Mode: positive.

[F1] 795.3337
409.1618[999]; 410.1653[224]; 409.2546[205] C21H38NaO6+; 410.2603[46]; 411.1691[46]
What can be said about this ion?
Ion C44H52NaO12+, likely [2M+Na]+ of C22H26O6; structure open. This ion alone may not settle the call. Estimated probability 0.90. Eluted at 322 s.

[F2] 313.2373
149.0595[999] C9H9O2+; 105.0330[408] C7H5O+; 179.1424[121] C12H19O+; 295.2267[94] C18H31O3+ (loss of H2O); 277.2174[83]; 150.0645[79]; 147.1175[74]; 107.0856[70] C8H11+; 95.0849[58] C7H11+; 81.0686[56]; 123.1158[49] C9H15+; 133.1003[47] C10H13+; 121.1001[42] C9H13+; 91.0528[40]; 119.0851[40]; 95.0484[39]; 105.0695[37]; 109.0993[35]
What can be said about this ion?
Ion C18H33O4+, likely [M+H]+ of C18H32O4; structure open. Estimated probability 0.73. Eluted at 354 s.

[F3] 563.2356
319.1056[999] C19H15N2O3+; 301.0956[367] C19H13N2O2+; 263.0795[254] C16H11N2O2+; 245.0690[143]; 320.1072[126]; 563.2368[77] precursor; 247.0947[76] C14H15O4+; 302.0983[50]; 321.1093[35]; 227.0569[31]
Best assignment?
Level 4: C32H32F2N2O5 | [M+H]+. Eluted at 206 s.

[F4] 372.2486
114.0902[999] C6H12NO+; 128.1069[833] C7H14NO+; 227.1757[317] C12H23N2O2+; 149.0600[261] C9H9O2+; 72.0793[175]; 105.0336[144] C7H5O+; 129.1102[111]; 86.0973[101]; 215.0216[88]; 231.1731[85] C16H23O+; 199.1801[81] C11H23N2O+; 121.0657[79]; 115.0960[78]; 255.1674[75]; 209.1648[66] C12H21N2O+; 70.0668[62]
Annotation?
Ion C18H34N3O5+, likely [M+H]+ of C18H33N3O5; structure open. Estimated probability 0.97. Eluted at 235 s.

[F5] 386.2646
128.1067[999] C7H14NO+; 241.1929[229]; 129.1086[89]; 195.1104[73]; 159.1144[64]; 285.0638[61]; 105.0327[57] C7H5O+; 86.0927[56]; 231.1697[55] C11H23N2O3+; 107.0858[54] C8H11+; 137.0963[47] C9H13O+
Which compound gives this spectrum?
Ion C19H36N3O5+, likely [M+H]+ of C19H35N3O5; structure open. Estimated probability 0.90. Eluted at 262 s.

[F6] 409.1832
325.1394[999] C15H21N2O6+ (loss of CH8O4); 216.1234[943] C10H18NO4+; 150.0916[561] C9H12NO+; 373.1623[383]; 198.1123[331] C10H16NO3+; 180.1013[221] C10H14NO2+; 355.1518[214]; 182.1177[209] C10H16NO2+; 230.1391[189] C11H20NO4+; 326.1438[169]; 324.1566[135]; 217.1247[128]; 164.1083[105]; 247.1278[105] C10H19N2O5+; 391.1747[96]; 148.0606[92] C5H10NO4+; 212.1275[81] C11H18NO3+; 226.0711[81]
Which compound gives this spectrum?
Ion C16H29N2O10+, likely [M+H]+ of C16H28N2O10; structure open. Class: Carboxylic acids and derivatives. Estimated probability 0.92. Eluted at 21 s.
Candidates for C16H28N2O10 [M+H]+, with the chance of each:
N-(1-deoxyfructos-1-yl)-valyl-glutamate, CC(C)C(NCC1(O)OCC(O)C(O)C1O)C(=O)NC(CCC(=O)O)C(=O)O 0.11
N-(1-deoxyfructos-1-yl)-isoleucyl-aspartate, CCC(C)C(NCC1(O)OCC(O)C(O)C1O)C(=O)NC(CC(=O)O)C(=O)O 0.03
CC(C)C(NCC(=O)C(O)C(O)C(O)CO)C(=O)NC(CCC(=O)O)C(=O)O (in silico) 0.03
something else 0.83

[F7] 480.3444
480.3456[999] precursor; 184.0736[875] C5H15NO4P+; 313.2747[486] C19H37O3+; 104.1074[436] C5H14NO+; 124.9998[356] C2H6O4P+; 163.0756[330] C10H11O2+; 105.0333[275] C7H5O+; 181.0263[235] C5H10O5P+; 240.1004[207]; 86.0958[196] C5H12N+; 98.9843[119] H4O4P+; 155.0091[89] C3H8O5P+; 173.0219[70]; 137.0973[69]; 107.0860[60] C8H11+; 477.2902[56]; 109.1009[54] C8H13+
Identity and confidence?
Ion C24H51NO6P+, likely [M+H]+ of C24H50NO6P; structure open. Class: Glycerophospholipids. Estimated probability 0.93. Eluted at 404 s.

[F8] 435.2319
164.1064[999] C10H14NO+; 258.1328[999] C12H20NO5+; 180.1017[445] C10H14NO2+; 321.1801[428] C17H25N2O4+; 381.2011[380] C19H29N2O6+ (loss of 3 H2O); 272.1492[224] C13H22NO5+; 240.1222[212] C12H18NO4+; 162.0914[177] C10H12NO+; 222.1123[172] C12H16NO3+; 198.1113[157] C10H16NO3+; 159.0892[156]; 259.1365[136]; 108.0443[134] C6H6NO+; 399.2097[119] C19H31N2O7+ (loss of 2 H2O); 165.1096[111]; 194.1170[109] C11H16NO2+; 293.1862[101] C16H25N2O3+; 417.2216[94] C19H33N2O8+ (loss of H2O)
Which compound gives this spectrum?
Ion C19H35N2O9+, likely [M+H]+ of C19H34N2O9; structure open. Estimated probability 0.92. Eluted at 174 s.

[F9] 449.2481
272.1490[999] C13H22NO5+; 178.1221[762] C11H16NO+; 194.1169[487] C11H16NO2+; 413.2285[485] C20H33N2O7+ (loss of 2 H2O); 323.1959[398] C17H27N2O4+; 290.1590[372] C13H24NO6+; 128.1067[234] C7H14NO+; 186.1114[210] C9H16NO3+; 230.1386[206] C11H20NO4+; 335.1961[193] C18H27N2O4+; 212.1275[190] C11H18NO3+; 353.2079[183] C18H29N2O5+ (loss of C2H8O4); 395.2163[172] C20H31N2O6+ (loss of 3 H2O); 164.1063[164] C10H14NO+; 431.2378[163] C20H35N2O8+ (loss of H2O); 145.0490[162] C6H9O4+; 245.1853[150] C12H25N2O3+; 86.0959[148] C5H12N+
Which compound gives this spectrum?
Ion C20H37N2O9+, likely [M+H]+ of C20H36N2O9; structure open. Class: Carboxylic acids and derivatives. Estimated probability 0.90. Eluted at 178 s.

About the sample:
Organism or sample type: Homo sapiens
MS platform: maXis
Preparation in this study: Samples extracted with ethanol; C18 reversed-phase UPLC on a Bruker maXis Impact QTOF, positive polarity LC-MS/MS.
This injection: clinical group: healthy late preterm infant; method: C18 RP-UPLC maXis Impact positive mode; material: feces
